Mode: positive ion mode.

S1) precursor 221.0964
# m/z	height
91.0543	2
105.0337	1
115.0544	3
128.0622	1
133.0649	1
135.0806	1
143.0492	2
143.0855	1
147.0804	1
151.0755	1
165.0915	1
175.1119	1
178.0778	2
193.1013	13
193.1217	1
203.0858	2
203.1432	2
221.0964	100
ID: Tentative composition C16H13O+. Confidence 0.83. RT = 953 s.
Fragment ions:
221.0964: C16H13O+ precursor
203.0858: C16H11+ loss of H2O
193.1013: C15H13+ loss of CO
178.0778: C14H10+•
143.0492: C10H7O+ loss of C6H6
133.0649: C9H9O+ loss of C7H4
115.0544: C9H7+
105.0337: C7H5O+
91.0543: C7H7+

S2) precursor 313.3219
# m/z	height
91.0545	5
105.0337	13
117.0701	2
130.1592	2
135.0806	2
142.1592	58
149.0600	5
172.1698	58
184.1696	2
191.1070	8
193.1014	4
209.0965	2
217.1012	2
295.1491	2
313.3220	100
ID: Likely formula C19H40N2O ([M+H]+, ion C19H41N2O+). Class: Carboxylic acids and derivatives. Confidence 0.96. RT = 989 s.
Fragment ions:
313.3220: C19H41N2O+ precursor
172.1698: C10H22NO+
142.1592: C9H20N+
91.0545: C7H7+
Ranked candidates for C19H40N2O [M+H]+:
CCCCCCCCNCCC(=O)NCCCCCCCC (in silico): 0.10
something else: 0.90

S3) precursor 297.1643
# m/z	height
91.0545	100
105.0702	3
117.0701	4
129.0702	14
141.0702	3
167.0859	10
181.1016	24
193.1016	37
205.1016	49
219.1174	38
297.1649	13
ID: Composition C23H21+; not identified further. Confidence 0.94. RT = 999 s.
Fragment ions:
297.1649: C23H21+ precursor
219.1174: C17H15+ loss of C6H6
205.1016: C16H13+ loss of C7H8
193.1016: C15H13+
181.1016: C14H13+
167.0859: C13H11+
129.0702: C10H9+
91.0545: C7H7+

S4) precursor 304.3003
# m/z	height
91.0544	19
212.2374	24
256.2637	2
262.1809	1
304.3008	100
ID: Composition C21H38N+; not identified further. Class: Benzene and substituted derivatives. Confidence 1.00. RT = 1002 s.
Fragment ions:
304.3008: C21H38N+ precursor
212.2374: C14H30N+ loss of C7H8
91.0544: C7H7+

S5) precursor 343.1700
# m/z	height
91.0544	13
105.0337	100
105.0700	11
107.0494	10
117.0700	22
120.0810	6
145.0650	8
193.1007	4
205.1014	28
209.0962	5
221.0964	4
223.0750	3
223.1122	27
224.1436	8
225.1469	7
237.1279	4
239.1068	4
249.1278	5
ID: Tentative composition C24H23O2+. Confidence 0.75. RT = 1014 s.
Fragment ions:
249.1278: C18H17O+ loss of C6H6O
239.1068: C16H15O2+
223.1122: C16H15O+
221.0964: C16H13O+
209.0962: C15H13O+
205.1014: C16H13+
145.0650: C10H9O+
117.0700: C9H9+
107.0494: C7H7O+
105.0700: C8H9+
105.0337: C7H5O+
91.0544: C7H7+

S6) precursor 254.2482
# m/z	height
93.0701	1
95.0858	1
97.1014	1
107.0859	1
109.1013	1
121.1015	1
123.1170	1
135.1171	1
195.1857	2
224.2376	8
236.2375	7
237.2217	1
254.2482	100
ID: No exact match. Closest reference: SPB 17:1;O2 ([M+H-H2O]+ 268.2635), shifted by -14.0157 (-CH2). That gives C16H32NO+. The scaffold is a hypothesis. RT = 1031 s.
Fragment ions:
254.2482: C16H32NO+ precursor
237.2217: C16H29O+ loss of NH3
236.2375: C16H30N+ loss of H2O
224.2376: C15H30N+ loss of CH2O
135.1171: C10H15+
121.1015: C9H13+
109.1013: C8H13+
107.0859: C8H11+
97.1014: C7H13+
95.0858: C7H11+
93.0701: C7H9+

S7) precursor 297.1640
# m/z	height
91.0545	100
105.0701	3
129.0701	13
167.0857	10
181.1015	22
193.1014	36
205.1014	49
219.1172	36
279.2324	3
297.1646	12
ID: Composition C23H21+; not identified further. Confidence 0.94. RT = 1060 s.
Fragment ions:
297.1646: C23H21+ precursor
219.1172: C17H15+ loss of C6H6
205.1014: C16H13+ loss of C7H8
193.1014: C15H13+
181.1015: C14H13+
167.0857: C13H11+
129.0701: C10H9+
91.0545: C7H7+

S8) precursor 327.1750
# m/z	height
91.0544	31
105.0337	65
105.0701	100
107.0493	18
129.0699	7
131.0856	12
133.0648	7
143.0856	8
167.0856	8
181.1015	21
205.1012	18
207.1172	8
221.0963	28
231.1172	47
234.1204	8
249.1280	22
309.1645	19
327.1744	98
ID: Composition C24H23O+; not identified further. Confidence 0.93. RT = 1118 s.
Fragment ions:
327.1744: C24H23O+ precursor
309.1645: C24H21+ loss of H2O
249.1280: C18H17O+ loss of C6H6
231.1172: C18H15+ loss of C6H8O
221.0963: C16H13O+
207.1172: C16H15+
205.1012: C16H13+
181.1015: C14H13+
167.0856: C13H11+
143.0856: C11H11+
133.0648: C9H9O+
131.0856: C10H11+
129.0699: C10H9+
107.0493: C7H7O+
105.0701: C8H9+
105.0337: C7H5O+
91.0544: C7H7+

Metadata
Organism: Homo sapiens
Mass spectrometer: LTQ Orbitrap Velos
Preparation in this study: MPLEx chloroform/methanol extraction of cells; lipid (organic) phase dried and analysed by reversed-phase LC-MS/MS on LTQ Orbitrap Velos, positive mode, HSS T3 column.
Sample: time: 48 h; material: primary human airway epithelial cells; extract: MPLEx chloroform/methanol, lipid phase; treatment: icMERS-CoV infection; method: lipidomics, positive mode, LC-MS/MS, LTQ Orbitrap Velos
Data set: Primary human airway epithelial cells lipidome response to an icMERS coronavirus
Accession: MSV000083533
